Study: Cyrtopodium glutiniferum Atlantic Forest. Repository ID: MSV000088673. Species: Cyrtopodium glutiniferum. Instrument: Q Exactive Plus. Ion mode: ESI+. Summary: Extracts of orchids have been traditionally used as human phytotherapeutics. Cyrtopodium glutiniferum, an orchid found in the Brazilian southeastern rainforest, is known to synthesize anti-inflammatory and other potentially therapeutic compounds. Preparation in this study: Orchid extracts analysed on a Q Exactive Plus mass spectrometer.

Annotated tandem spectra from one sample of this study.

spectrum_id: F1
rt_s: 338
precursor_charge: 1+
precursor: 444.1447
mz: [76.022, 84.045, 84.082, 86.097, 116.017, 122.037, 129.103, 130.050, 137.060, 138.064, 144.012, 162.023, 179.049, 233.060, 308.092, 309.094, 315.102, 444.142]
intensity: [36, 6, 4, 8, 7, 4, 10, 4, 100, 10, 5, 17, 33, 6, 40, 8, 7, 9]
C18H25N3O8S, [M+H]+: COc1cc(CNC(CCC(=O)NC(CS)C(=O)NCC(=O)O)C(=O)O)ccc1O or an isomer (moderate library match).
Annotated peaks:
- 444.142 = C18H26N3O8S+ precursor
- 308.092 = C10H18N3O6S+ (C8H8O2 lost)
- 162.023 = C5H8NO3S+
- 144.012 = C5H6NO2S+
- 137.060 = C8H9O2+
- 130.050 = C5H8NO3+
- 116.017 = C4H6NOS+
- 84.045 = C4H6NO+
- 76.022 = C2H6NS+

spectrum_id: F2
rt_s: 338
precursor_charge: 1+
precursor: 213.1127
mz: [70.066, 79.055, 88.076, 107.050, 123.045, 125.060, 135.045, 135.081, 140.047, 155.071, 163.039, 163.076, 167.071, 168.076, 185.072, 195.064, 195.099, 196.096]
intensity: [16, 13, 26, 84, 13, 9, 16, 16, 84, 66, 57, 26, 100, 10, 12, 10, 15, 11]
The ion is best explained as C11H17O4+.
Annotated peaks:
- 167.071 = C9H11O3+ (C2H6O lost)
- 163.076 = C10H11O2+ (CH6O2 lost)
- 155.071 = C8H11O3+ (C3H6O lost)
- 140.047 = C7H8O3+•
- 135.081 = C9H11O+ (C2H6O3 lost)
- 135.045 = C8H7O2+ (C3H10O2 lost)
- 125.060 = C7H9O2+ (C4H8O2 lost)
- 123.045 = C7H7O2+ (C4H10O2 lost)
- 107.050 = C7H7O+ (C4H10O3 lost)
- 79.055 = C6H7+ (C5H10O4 lost)

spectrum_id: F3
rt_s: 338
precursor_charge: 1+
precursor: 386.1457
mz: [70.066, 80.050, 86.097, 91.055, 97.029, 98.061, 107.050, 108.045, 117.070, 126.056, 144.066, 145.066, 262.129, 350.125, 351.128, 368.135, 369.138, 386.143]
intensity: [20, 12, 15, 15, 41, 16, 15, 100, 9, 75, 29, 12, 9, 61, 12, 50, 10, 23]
Likely formula C17H23NO9 ([M+H]+, ion C17H24NO9+).
Annotated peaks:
- 386.143 = C17H24NO9+ precursor
- 350.125 = C17H20NO7+ (2 H2O lost)
- 145.066 = C10H9O+
- 144.066 = C6H10NO3+
- 126.056 = C6H8NO2+
- 117.070 = C9H9+
- 108.045 = C6H6NO+
- 107.050 = C7H7O+
- 98.061 = C5H8NO+
- 97.029 = C5H5O2+
- 91.055 = C7H7+
- 86.097 = C5H12N+
- 80.050 = C5H6N+
- 70.066 = C4H8N+

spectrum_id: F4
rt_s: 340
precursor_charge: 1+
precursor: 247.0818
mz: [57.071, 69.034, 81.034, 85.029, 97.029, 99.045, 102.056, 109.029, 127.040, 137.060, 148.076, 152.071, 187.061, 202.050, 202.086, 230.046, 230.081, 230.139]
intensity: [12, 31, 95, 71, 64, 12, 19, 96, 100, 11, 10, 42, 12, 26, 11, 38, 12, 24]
Ion formula C10H15O7+; adduct and structure open.
Annotated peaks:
- 187.061 = C8H11O5+ (C2H4O2 lost)
- 137.060 = C8H9O2+ (C2H6O5 lost)
- 127.040 = C6H7O3+ (C4H8O4 lost)
- 109.029 = C6H5O2+ (C4H10O5 lost)
- 99.045 = C5H7O2+ (C5H8O5 lost)
- 97.029 = C5H5O2+ (C5H10O5 lost)
- 85.029 = C4H5O2+ (C6H10O5 lost)
- 81.034 = C5H5O+ (C5H10O6 lost)
- 69.034 = C4H5O+ (C6H10O6 lost)
- 57.071 = C4H9+ (C6H6O7 lost)

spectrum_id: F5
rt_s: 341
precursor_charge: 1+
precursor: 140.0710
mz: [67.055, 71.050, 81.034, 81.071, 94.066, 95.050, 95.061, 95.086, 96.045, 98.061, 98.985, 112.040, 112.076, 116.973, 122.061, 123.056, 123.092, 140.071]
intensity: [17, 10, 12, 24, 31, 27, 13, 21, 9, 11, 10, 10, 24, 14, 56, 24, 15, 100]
Ion formula C7H10NO2+; adduct and structure open.
Annotated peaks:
- 140.071 = C7H10NO2+ precursor
- 122.061 = C7H8NO+ (H2O lost)
- 112.076 = C6H10NO+ (CO lost)
- 112.040 = C5H6NO2+ (C2H4 lost)
- 98.061 = C5H8NO+ (C2H2O lost)
- 96.045 = C5H6NO+ (C2H4O lost)
- 95.050 = C6H7O+ (CH3NO lost)
- 94.066 = C6H8N+ (CH2O2 lost)
- 81.071 = C6H9+ (CHNO2 lost)
- 81.034 = C5H5O+ (C2H5NO lost)
- 71.050 = C4H7O+ (C3H3NO lost)
- 67.055 = C5H7+ (C2H3NO2 lost)

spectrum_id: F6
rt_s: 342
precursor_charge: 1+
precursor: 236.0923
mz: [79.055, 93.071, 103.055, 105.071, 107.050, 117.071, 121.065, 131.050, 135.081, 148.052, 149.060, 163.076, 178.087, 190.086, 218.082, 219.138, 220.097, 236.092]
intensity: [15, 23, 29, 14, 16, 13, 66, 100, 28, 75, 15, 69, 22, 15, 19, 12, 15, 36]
Ion formula C12H14NO4+; adduct and structure open.
Annotated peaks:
- 236.092 = C12H14NO4+ precursor
- 218.082 = C12H12NO3+ (H2O lost)
- 190.086 = C11H12NO2+ (CH2O2 lost)
- 178.087 = C10H12NO2+ (C2H2O2 lost)
- 163.076 = C10H11O2+ (C2H3NO2 lost)
- 149.060 = C9H9O2+ (C3H5NO2 lost)
- 148.052 = C9H8O2+•
- 135.081 = C9H11O+ (C3H3NO3 lost)
- 131.050 = C9H7O+ (C3H7NO3 lost)
- 121.065 = C8H9O+ (C4H5NO3 lost)
- 117.071 = C9H9+ (C3H5NO4 lost)
- 107.050 = C7H7O+ (C5H7NO3 lost)
- 105.071 = C8H9+ (C4H5NO4 lost)
- 103.055 = C8H7+ (C4H7NO4 lost)
- 93.071 = C7H9+ (C5H5NO4 lost)
- 79.055 = C6H7+ (C6H7NO4 lost)

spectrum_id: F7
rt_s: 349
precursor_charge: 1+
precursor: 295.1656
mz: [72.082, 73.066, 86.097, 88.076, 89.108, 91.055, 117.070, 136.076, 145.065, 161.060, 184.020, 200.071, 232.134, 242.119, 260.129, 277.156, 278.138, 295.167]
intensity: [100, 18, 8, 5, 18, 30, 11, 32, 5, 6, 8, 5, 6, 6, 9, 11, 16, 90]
Likely formula C15H22N2O4 ([M+H]+, ion C15H23N2O4+).
Annotated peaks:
- 295.167 = C15H23N2O4+ precursor
- 277.156 = C15H21N2O3+ (H2O lost)
- 242.119 = C15H16NO2+ (2 H2O + NH3 lost)
- 232.134 = C14H18NO2+ (CH5NO2 lost)
- 200.071 = C12H10NO2+ (C3H13NO2 lost)
- 161.060 = C10H9O2+ (C5H14N2O2 lost)
- 145.065 = C10H9O+ (C5H14N2O3 lost)
- 136.076 = C8H10NO+ (C7H13NO3 lost)
- 117.070 = C9H9+ (C6H14N2O4 lost)
- 91.055 = C7H7+
- 89.108 = C4H13N2+
- 88.076 = C4H10NO+
- 86.097 = C5H12N+
- 73.066 = C4H9O+
- 72.082 = C4H10N+

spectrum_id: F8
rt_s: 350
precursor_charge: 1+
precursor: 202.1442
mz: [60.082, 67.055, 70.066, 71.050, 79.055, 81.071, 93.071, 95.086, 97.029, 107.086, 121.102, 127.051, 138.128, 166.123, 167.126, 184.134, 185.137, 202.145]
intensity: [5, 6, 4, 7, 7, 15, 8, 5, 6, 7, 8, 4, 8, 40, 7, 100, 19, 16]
Likely formula C10H19NO3 ([M+H]+, ion C10H20NO3+).
Annotated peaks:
- 202.145 = C10H20NO3+ precursor
- 184.134 = C10H18NO2+ (H2O lost)
- 166.123 = C10H16NO+ (2 H2O lost)
- 138.128 = C9H16N+ (CH2O2 + H2O lost)
- 121.102 = C9H13+ (CH7NO3 lost)
- 107.086 = C8H11+ (C2H9NO3 lost)
- 97.029 = C5H5O2+ (C5H15NO lost)
- 95.086 = C7H11+ (C3H9NO3 lost)
- 93.071 = C7H9+ (C3H11NO3 lost)
- 81.071 = C6H9+ (C4H11NO3 lost)
- 79.055 = C6H7+ (C4H13NO3 lost)
- 71.050 = C4H7O+ (C6H13NO2 lost)
- 70.066 = C4H8N+ (C6H12O3 lost)
- 67.055 = C5H7+ (C5H13NO3 lost)
- 60.082 = C3H10N+ (C7H10O3 lost)
Chance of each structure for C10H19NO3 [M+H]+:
- 10-amino-9-oxodecanoic acid, NCC(=O)CCCCCCCC(=O)O: 0.10
- other: 0.90

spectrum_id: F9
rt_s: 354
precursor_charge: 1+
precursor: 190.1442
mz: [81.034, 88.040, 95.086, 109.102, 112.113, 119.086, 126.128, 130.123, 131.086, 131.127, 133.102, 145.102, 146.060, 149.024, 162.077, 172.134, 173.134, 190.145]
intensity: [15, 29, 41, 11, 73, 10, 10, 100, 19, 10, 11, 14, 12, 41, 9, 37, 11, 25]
Likely formula C9H19NO3 ([M+H]+, ion C9H20NO3+). Class: Carboxylic acids and derivatives.
Annotated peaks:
- 190.145 = C9H20NO3+ precursor
- 172.134 = C9H18NO2+ (H2O lost)
- 130.123 = C7H16NO+ (C2H4O2 lost)
- 126.128 = C8H16N+ (CH2O2 + H2O lost)
- 119.086 = C9H11+ (H9NO3 lost)
- 112.113 = C7H14N+ (C2H6O3 lost)
- 109.102 = C8H13+ (CH7NO3 lost)
- 95.086 = C7H11+ (C2H9NO3 lost)
- 88.040 = C3H6NO2+ (C6H14O lost)
- 81.034 = C5H5O+ (C4H15NO2 lost)

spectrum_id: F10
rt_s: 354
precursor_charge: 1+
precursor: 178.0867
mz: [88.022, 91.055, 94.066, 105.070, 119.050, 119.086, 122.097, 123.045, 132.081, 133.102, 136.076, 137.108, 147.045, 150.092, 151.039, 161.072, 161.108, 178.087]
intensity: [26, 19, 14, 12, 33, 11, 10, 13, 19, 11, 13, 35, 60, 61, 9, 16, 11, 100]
Ion formula C10H12NO2+; adduct and structure open.
Annotated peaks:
- 178.087 = C10H12NO2+ precursor
- 150.092 = C9H12NO+ (CO lost)
- 147.045 = C9H7O2+ (CH5N lost)
- 136.076 = C8H10NO+ (C2H2O lost)
- 132.081 = C9H10N+ (CH2O2 lost)
- 123.045 = C7H7O2+ (C3H5N lost)
- 122.097 = C8H12N+ (C2O2 lost)
- 119.086 = C9H11+ (CHNO2 lost)
- 119.050 = C8H7O+ (C2H5NO lost)
- 105.070 = C8H9+ (C2H3NO2 lost)
- 94.066 = C6H8N+ (C4H4O2 lost)
- 91.055 = C7H7+ (C3H5NO2 lost)
Chance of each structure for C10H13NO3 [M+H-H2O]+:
- Tyrosine methyl ester, COC(=O)C(N)Cc1ccc(O)cc1: 0.04
- N-Methyltyrosine, CNC(Cc1ccc(O)cc1)C(=O)O: 0.04
- N-Acetyldopamine, CC(=O)NCCc1ccc(O)c(O)c1: 0.03
- other: 0.89

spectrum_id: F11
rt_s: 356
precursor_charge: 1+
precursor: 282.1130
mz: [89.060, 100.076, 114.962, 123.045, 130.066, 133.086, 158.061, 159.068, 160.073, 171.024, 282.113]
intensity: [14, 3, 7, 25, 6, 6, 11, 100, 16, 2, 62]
Likely formula C17H15NO3 ([M+H]+, ion C17H16NO3+).
Annotated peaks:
- 282.113 = C17H16NO3+ precursor
- 159.068 = C10H9NO+•
- 158.061 = C10H8NO+ (C7H8O2 lost)
- 130.066 = C9H8N+ (C8H8O3 lost)
- 123.045 = C7H7O2+ (C10H9NO lost)

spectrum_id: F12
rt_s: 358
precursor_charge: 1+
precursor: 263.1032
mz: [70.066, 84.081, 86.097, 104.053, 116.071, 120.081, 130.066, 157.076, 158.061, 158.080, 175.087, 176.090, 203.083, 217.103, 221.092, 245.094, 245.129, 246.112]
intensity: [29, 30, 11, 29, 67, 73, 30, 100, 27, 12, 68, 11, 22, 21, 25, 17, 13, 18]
Likely formula C13H14N2O4 ([M+H]+, ion C13H15N2O4+).
Annotated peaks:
- 245.094 = C13H13N2O3+ (H2O lost)
- 221.092 = C11H13N2O3+ (C2H2O lost)
- 203.083 = C11H11N2O2+ (C2H4O2 lost)
- 175.087 = C10H11N2O+ (C3H4O3 lost)
- 158.061 = C10H8NO+ (C3H7NO3 lost)
- 157.076 = C10H9N2+ (C3H6O4 lost)
- 130.066 = C9H8N+ (C4H7NO4 lost)
- 120.081 = C8H10N+ (C5H5NO4 lost)
- 116.071 = C5H10NO2+ (C8H5NO2 lost)
- 84.081 = C5H10N+ (C8H5NO4 lost)
- 70.066 = C4H8N+ (C9H7NO4 lost)

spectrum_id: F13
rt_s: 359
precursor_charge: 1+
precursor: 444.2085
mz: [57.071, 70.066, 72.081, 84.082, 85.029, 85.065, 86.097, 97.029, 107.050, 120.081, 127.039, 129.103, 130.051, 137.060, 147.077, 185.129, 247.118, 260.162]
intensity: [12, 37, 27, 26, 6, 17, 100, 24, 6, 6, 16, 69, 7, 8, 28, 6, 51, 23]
Ion formula C17H34NO12+; adduct and structure open.
Annotated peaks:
- 247.118 = C11H19O6+ (C6H15NO6 lost)
- 137.060 = C8H9O2+
- 127.039 = C6H7O3+
- 107.050 = C7H7O+
- 97.029 = C5H5O2+
- 85.065 = C5H9O+
- 85.029 = C4H5O2+
- 57.071 = C4H9+

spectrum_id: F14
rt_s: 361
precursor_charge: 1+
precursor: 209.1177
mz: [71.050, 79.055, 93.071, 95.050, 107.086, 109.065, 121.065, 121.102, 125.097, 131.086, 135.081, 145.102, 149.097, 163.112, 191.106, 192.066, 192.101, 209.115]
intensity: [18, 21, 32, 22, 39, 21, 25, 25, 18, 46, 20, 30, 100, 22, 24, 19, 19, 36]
Ion formula C12H17O3+; adduct and structure open.
Annotated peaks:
- 163.112 = C11H15O+ (CH2O2 lost)
- 149.097 = C10H13O+ (C2H4O2 lost)
- 145.102 = C11H13+ (CH2O2 + H2O lost)
- 135.081 = C9H11O+ (C3H6O2 lost)
- 131.086 = C10H11+ (C2H6O3 lost)
- 125.097 = C8H13O+ (C4H4O2 lost)
- 121.102 = C9H13+ (C3H4O3 lost)
- 121.065 = C8H9O+ (C4H8O2 lost)
- 109.065 = C7H9O+ (C5H8O2 lost)
- 107.086 = C8H11+ (C4H6O3 lost)
- 95.050 = C6H7O+ (C6H10O2 lost)
- 93.071 = C7H9+ (C5H8O3 lost)
- 79.055 = C6H7+ (C6H10O3 lost)
- 71.050 = C4H7O+ (C8H10O2 lost)

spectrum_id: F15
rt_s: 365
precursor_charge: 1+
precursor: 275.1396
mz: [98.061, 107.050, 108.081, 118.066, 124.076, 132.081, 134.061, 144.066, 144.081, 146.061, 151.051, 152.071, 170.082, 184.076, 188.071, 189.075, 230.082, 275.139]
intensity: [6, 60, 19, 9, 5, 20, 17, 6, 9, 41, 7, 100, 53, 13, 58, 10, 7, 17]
Likely formula C15H18N2O3 ([M+H]+, ion C15H19N2O3+).
Annotated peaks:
- 275.139 = C15H19N2O3+ precursor
- 230.082 = C13H12NO3+ (C2H7N lost)
- 188.071 = C11H10NO2+ (C4H9NO lost)
- 184.076 = C12H10NO+ (C3H9NO2 lost)
- 170.082 = C8H12NO3+ (C7H7N lost)
- 152.071 = C8H10NO2+ (C7H9NO lost)
- 151.051 = C7H7N2O2+ (C8H12O lost)
- 146.061 = C9H8NO+ (C6H11NO2 lost)
- 144.081 = C10H10N+ (C5H9NO3 lost)
- 144.066 = C6H10NO3+ (C9H9N lost)
- 134.061 = C8H8NO+ (C7H11NO2 lost)
- 132.081 = C9H10N+ (C6H9NO3 lost)
- 124.076 = C7H10NO+ (C8H9NO2 lost)
- 118.066 = C8H8N+ (C7H11NO3 lost)
- 108.081 = C7H10N+ (C8H9NO3 lost)
- 107.050 = C7H7O+ (C8H12N2O2 lost)
- 98.061 = C5H8NO+ (C10H11NO2 lost)

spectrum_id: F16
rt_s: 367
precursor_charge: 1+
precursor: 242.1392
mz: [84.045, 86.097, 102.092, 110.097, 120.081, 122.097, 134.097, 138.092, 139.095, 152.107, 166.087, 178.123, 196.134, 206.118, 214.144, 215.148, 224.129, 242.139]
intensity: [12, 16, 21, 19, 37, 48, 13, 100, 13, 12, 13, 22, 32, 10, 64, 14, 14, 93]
Likely formula C12H19NO4 ([M+H]+, ion C12H20NO4+).
Annotated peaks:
- 242.139 = C12H20NO4+ precursor
- 224.129 = C12H18NO3+ (H2O lost)
- 214.144 = C11H20NO3+ (CO lost)
- 206.118 = C12H16NO2+ (2 H2O lost)
- 196.134 = C11H18NO2+ (CH2O2 lost)
- 178.123 = C11H16NO+ (CH2O2 + H2O lost)
- 166.087 = C9H12NO2+ (C3H8O2 lost)
- 152.107 = C9H14NO+ (C3H6O3 lost)
- 138.092 = C8H12NO+ (C4H8O3 lost)
- 134.097 = C9H12N+ (C3H8O4 lost)
- 122.097 = C8H12N+ (C4H8O4 lost)
- 120.081 = C8H10N+ (C4H10O4 lost)
- 110.097 = C7H12N+ (C5H8O4 lost)
- 102.092 = C5H12NO+ (C7H8O3 lost)
- 86.097 = C5H12N+ (C7H8O4 lost)
- 84.045 = C4H6NO+ (C8H14O3 lost)

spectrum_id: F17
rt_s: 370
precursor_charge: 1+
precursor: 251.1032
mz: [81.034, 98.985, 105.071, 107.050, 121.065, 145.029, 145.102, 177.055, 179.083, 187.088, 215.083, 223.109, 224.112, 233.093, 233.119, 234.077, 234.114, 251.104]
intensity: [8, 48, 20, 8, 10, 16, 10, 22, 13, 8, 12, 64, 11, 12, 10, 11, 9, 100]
Ion formula C12H15N2O4+; adduct and structure open.
Annotated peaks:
- 251.104 = C12H15N2O4+ precursor
- 234.077 = C12H12NO4+ (NH3 lost)
- 233.093 = C12H13N2O3+ (H2O lost)
- 223.109 = C11H15N2O3+ (CO lost)
- 215.083 = C12H11N2O2+ (2 H2O lost)
- 187.088 = C11H11N2O+ (CH2O2 + H2O lost)
- 179.083 = C9H11N2O2+ (C3H4O2 lost)
- 177.055 = C10H9O3+ (C2H6N2O lost)
- 145.102 = C11H13+ (CH2N2O4 lost)
- 145.029 = C9H5O2+ (C3H10N2O2 lost)
- 121.065 = C8H9O+ (C4H6N2O3 lost)
- 107.050 = C7H7O+ (C5H8N2O3 lost)
- 105.071 = C8H9+ (C4H6N2O4 lost)
- 81.034 = C5H5O+ (C7H10N2O3 lost)

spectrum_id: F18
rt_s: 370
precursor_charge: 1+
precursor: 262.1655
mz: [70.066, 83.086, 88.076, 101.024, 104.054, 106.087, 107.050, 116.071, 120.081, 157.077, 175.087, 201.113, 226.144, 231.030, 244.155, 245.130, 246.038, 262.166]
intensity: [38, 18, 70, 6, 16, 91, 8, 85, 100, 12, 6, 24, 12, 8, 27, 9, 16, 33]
Likely formula C12H23NO5 ([M+H]+, ion C12H24NO5+).
Annotated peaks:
- 262.166 = C12H24NO5+ precursor
- 244.155 = C12H22NO4+ (H2O lost)
- 226.144 = C12H20NO3+ (2 H2O lost)
- 201.113 = C10H17O4+ (C2H7NO lost)
- 120.081 = C8H10N+ (C4H14O5 lost)
- 116.071 = C5H10NO2+ (C7H14O3 lost)
- 107.050 = C7H7O+ (C5H17NO4 lost)
- 106.087 = C4H12NO2+ (C8H12O3 lost)
- 101.024 = C4H5O3+ (C8H19NO2 lost)
- 88.076 = C4H10NO+ (C8H14O4 lost)
- 83.086 = C6H11+ (C6H13NO5 lost)
- 70.066 = C4H8N+ (C8H16O5 lost)

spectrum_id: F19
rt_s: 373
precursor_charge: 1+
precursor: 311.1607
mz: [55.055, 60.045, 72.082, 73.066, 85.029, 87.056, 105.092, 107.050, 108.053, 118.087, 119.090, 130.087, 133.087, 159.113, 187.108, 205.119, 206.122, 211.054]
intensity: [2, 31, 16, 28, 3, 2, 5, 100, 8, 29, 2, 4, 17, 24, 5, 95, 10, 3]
Likely formula C15H22N2O5 ([M+H]+, ion C15H23N2O5+). Class: Carboxylic acids and derivatives.
Annotated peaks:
- 205.119 = C8H17N2O4+ (C7H6O lost)
- 187.108 = C8H15N2O3+ (C7H8O2 lost)
- 159.113 = C7H15N2O2+ (C8H8O3 lost)
- 133.087 = C6H13O3+ (C9H10N2O2 lost)
- 118.087 = C5H12NO2+ (C10H11NO3 lost)
- 107.050 = C7H7O+
- 105.092 = C5H13O2+
- 73.066 = C4H9O+
- 72.082 = C4H10N+
- 60.045 = C2H6NO+

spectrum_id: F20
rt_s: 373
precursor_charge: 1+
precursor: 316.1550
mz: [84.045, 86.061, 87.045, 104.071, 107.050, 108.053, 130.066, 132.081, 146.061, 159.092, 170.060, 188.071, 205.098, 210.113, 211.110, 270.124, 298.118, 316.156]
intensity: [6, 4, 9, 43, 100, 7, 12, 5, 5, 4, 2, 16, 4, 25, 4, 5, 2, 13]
Ion formula C18H22NO4+; adduct and structure open.
Annotated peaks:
- 316.156 = C18H22NO4+ precursor
- 210.113 = C11H16NO3+ (C7H6O lost)
- 188.071 = C11H10NO2+ (C7H12O2 lost)
- 146.061 = C9H8NO+ (C9H14O3 lost)
- 132.081 = C9H10N+ (C9H12O4 lost)
- 130.066 = C9H8N+ (C9H14O4 lost)
- 107.050 = C7H7O+
- 104.071 = C4H10NO2+
- 87.045 = C4H7O2+
- 86.061 = C4H8NO+
- 84.045 = C4H6NO+

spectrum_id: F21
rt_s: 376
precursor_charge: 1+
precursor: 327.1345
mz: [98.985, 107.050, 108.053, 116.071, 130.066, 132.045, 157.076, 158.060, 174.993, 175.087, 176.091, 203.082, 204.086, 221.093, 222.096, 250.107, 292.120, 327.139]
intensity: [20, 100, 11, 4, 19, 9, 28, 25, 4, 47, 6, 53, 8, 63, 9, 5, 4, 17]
Likely formula C18H18N2O4 ([M+H]+, ion C18H19N2O4+).
Annotated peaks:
- 327.139 = C18H19N2O4+ precursor
- 221.093 = C11H13N2O3+ (C7H6O lost)
- 203.082 = C11H11N2O2+ (C7H8O2 lost)
- 175.087 = C10H11N2O+ (C8H8O3 lost)
- 158.060 = C10H8NO+ (C8H11NO3 lost)
- 157.076 = C10H9N2+ (C8H10O4 lost)
- 132.045 = C8H6NO+ (C10H13NO3 lost)
- 130.066 = C9H8N+ (C9H11NO4 lost)
- 116.071 = C5H10NO2+
- 107.050 = C7H7O+

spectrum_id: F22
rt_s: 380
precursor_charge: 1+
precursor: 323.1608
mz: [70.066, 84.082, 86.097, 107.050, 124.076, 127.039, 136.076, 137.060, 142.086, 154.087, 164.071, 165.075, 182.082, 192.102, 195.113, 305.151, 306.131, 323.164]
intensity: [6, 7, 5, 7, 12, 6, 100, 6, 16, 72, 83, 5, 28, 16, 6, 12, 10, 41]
Ion formula C16H23N2O5+; adduct and structure open.
Annotated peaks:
- 323.164 = C16H23N2O5+ precursor
- 305.151 = C16H21N2O4+ (H2O lost)
- 195.113 = C10H15N2O2+ (C6H8O3 lost)
- 192.102 = C11H14NO2+ (C5H9NO3 lost)
- 182.082 = C9H12NO3+ (C7H11NO2 lost)
- 164.071 = C9H10NO2+ (C7H13NO3 lost)
- 154.087 = C8H12NO2+ (C8H11NO3 lost)
- 142.086 = C7H12NO2+ (C9H11NO3 lost)
- 137.060 = C8H9O2+ (C8H14N2O3 lost)
- 136.076 = C8H10NO+ (C8H13NO4 lost)
- 127.039 = C6H7O3+ (C10H16N2O2 lost)
- 124.076 = C7H10NO+ (C9H13NO4 lost)
- 107.050 = C7H7O+
- 86.097 = C5H12N+
- 84.082 = C5H10N+
- 70.066 = C4H8N+

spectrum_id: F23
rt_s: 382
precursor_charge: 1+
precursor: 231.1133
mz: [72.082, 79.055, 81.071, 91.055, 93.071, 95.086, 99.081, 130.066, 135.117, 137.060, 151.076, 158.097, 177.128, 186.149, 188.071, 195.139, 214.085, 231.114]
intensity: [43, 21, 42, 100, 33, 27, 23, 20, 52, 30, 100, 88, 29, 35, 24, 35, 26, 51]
Likely formula C13H14N2O2 ([M+H]+, ion C13H15N2O2+).
Annotated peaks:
- 231.114 = C13H15N2O2+ precursor
- 188.071 = C11H10NO2+ (C2H5N lost)
- 158.097 = C11H12N+ (C2H3NO2 lost)
- 151.076 = C9H11O2+ (C4H4N2 lost)
- 137.060 = C8H9O2+ (C5H6N2 lost)
- 135.117 = C10H15+ (C3N2O2 lost)
- 130.066 = C9H8N+ (C4H7NO2 lost)
- 99.081 = C6H11O+ (C7H4N2O lost)
- 95.086 = C7H11+ (C6H4N2O2 lost)
- 93.071 = C7H9+ (C6H6N2O2 lost)
- 91.055 = C7H7+ (C6H8N2O2 lost)
- 81.071 = C6H9+ (C7H6N2O2 lost)
- 79.055 = C6H7+ (C7H8N2O2 lost)
- 72.082 = C4H10N+ (C9H5NO2 lost)

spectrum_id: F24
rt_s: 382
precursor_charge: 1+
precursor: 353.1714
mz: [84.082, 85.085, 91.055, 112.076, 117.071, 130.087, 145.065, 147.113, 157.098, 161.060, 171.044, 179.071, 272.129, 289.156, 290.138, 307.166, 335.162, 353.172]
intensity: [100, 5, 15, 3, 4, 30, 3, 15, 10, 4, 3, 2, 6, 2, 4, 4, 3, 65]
Likely formula C17H24N2O6 ([M+H]+, ion C17H25N2O6+). Class: Carboxylic acids and derivatives.
Annotated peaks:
- 353.172 = C17H25N2O6+ precursor
- 307.166 = C16H23N2O4+ (CH2O2 lost)
- 272.129 = C16H18NO3+ (CH7NO3 lost)
- 157.098 = C7H13N2O2+ (C10H12O4 lost)
- 147.113 = C6H15N2O2+
- 130.087 = C6H12NO2+
- 91.055 = C7H7+
- 84.082 = C5H10N+

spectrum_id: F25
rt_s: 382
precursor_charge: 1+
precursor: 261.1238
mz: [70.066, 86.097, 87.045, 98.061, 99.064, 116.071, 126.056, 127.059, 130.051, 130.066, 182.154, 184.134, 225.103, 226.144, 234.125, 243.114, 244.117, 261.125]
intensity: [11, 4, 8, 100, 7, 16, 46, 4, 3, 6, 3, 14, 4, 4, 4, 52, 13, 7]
Ion formula C14H17N2O3+; adduct and structure open.
Annotated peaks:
- 261.125 = C14H17N2O3+ precursor
- 243.114 = C14H15N2O2+ (H2O lost)
- 225.103 = C14H13N2O+ (2 H2O lost)
- 130.066 = C9H8N+ (C5H9NO3 lost)
- 126.056 = C6H8NO2+ (C8H9NO lost)
- 116.071 = C5H10NO2+ (C9H7NO lost)
- 98.061 = C5H8NO+ (C9H9NO2 lost)
- 87.045 = C4H7O2+ (C10H10N2O lost)
- 70.066 = C4H8N+ (C10H9NO3 lost)

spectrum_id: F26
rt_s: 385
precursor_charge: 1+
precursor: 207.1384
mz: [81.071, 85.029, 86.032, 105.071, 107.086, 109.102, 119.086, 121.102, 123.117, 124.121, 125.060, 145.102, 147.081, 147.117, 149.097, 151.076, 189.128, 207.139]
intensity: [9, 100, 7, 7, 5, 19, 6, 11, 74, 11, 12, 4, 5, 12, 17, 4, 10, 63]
Ion formula C13H19O2+; adduct and structure open.
Annotated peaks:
- 207.139 = C13H19O2+ precursor
- 189.128 = C13H17O+ (H2O lost)
- 151.076 = C9H11O2+ (C4H8 lost)
- 149.097 = C10H13O+ (C3H6O lost)
- 147.117 = C11H15+ (C2H4O2 lost)
- 147.081 = C10H11O+ (C3H8O lost)
- 145.102 = C11H13+ (C2H6O2 lost)
- 125.060 = C7H9O2+ (C6H10 lost)
- 123.117 = C9H15+ (C4H4O2 lost)
- 121.102 = C9H13+ (C4H6O2 lost)
- 119.086 = C9H11+ (C4H8O2 lost)
- 109.102 = C8H13+ (C5H6O2 lost)
- 107.086 = C8H11+ (C5H8O2 lost)
- 105.071 = C8H9+ (C5H10O2 lost)
- 85.029 = C4H5O2+ (C9H14 lost)
- 81.071 = C6H9+ (C7H10O2 lost)

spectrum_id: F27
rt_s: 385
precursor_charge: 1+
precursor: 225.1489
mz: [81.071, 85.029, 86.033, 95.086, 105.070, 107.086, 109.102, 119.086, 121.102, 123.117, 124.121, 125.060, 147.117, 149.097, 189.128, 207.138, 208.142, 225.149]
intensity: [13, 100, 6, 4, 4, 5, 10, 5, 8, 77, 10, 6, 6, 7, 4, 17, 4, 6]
Ion formula C13H21O3+; adduct and structure open.
Annotated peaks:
- 225.149 = C13H21O3+ precursor
- 207.138 = C13H19O2+ (H2O lost)
- 149.097 = C10H13O+ (C3H8O2 lost)
- 147.117 = C11H15+ (C2H6O3 lost)
- 125.060 = C7H9O2+ (C6H12O lost)
- 123.117 = C9H15+ (C4H6O3 lost)
- 121.102 = C9H13+ (C4H8O3 lost)
- 119.086 = C9H11+ (C4H10O3 lost)
- 109.102 = C8H13+ (C5H8O3 lost)
- 107.086 = C8H11+ (C5H10O3 lost)
- 95.086 = C7H11+ (C6H10O3 lost)
- 85.029 = C4H5O2+ (C9H16O lost)
- 81.071 = C6H9+ (C7H12O3 lost)

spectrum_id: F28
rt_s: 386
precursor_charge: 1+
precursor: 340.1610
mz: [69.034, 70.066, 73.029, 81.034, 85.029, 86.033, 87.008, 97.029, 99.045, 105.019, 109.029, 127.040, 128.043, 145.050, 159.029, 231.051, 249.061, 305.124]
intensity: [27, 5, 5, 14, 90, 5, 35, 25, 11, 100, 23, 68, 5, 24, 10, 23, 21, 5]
Likely formula C13H22O9 ([M+NH4]+, ion C13H26NO9+).
Annotated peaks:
- 305.124 = C13H21O8+ (H2O + NH3 lost)
- 159.029 = C6H7O5+ (C7H19NO4 lost)
- 145.050 = C6H9O4+ (C7H17NO5 lost)
- 127.040 = C6H7O3+
- 109.029 = C6H5O2+
- 105.019 = C3H5O4+
- 99.045 = C5H7O2+
- 97.029 = C5H5O2+
- 87.008 = C3H3O3+
- 85.029 = C4H5O2+
- 81.034 = C5H5O+
- 73.029 = C3H5O2+
- 69.034 = C4H5O+
Chance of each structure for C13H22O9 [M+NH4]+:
- CCCCOC1OC(COC(=O)CC(=O)O)C(O)C(O)C1O (in silico): 0.11
- CC(C)COC1OC(COC(=O)CC(=O)O)C(O)C(O)C1O (in silico): 0.03
- other: 0.86

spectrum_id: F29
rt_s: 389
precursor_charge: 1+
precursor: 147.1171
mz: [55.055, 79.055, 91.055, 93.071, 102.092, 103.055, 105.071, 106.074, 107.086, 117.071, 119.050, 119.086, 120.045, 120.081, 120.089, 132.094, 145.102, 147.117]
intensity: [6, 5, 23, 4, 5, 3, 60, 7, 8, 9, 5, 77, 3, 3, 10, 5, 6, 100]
Ion formula C11H15+; adduct and structure open.
Annotated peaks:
- 147.117 = C11H15+ precursor
- 119.086 = C9H11+ (C2H4 lost)
- 117.071 = C9H9+ (C2H6 lost)
- 107.086 = C8H11+ (C3H4 lost)
- 105.071 = C8H9+ (C3H6 lost)
- 103.055 = C8H7+ (C3H8 lost)
- 93.071 = C7H9+ (C4H6 lost)
- 91.055 = C7H7+ (C4H8 lost)
- 79.055 = C6H7+ (C5H8 lost)
- 55.055 = C4H7+ (C7H8 lost)
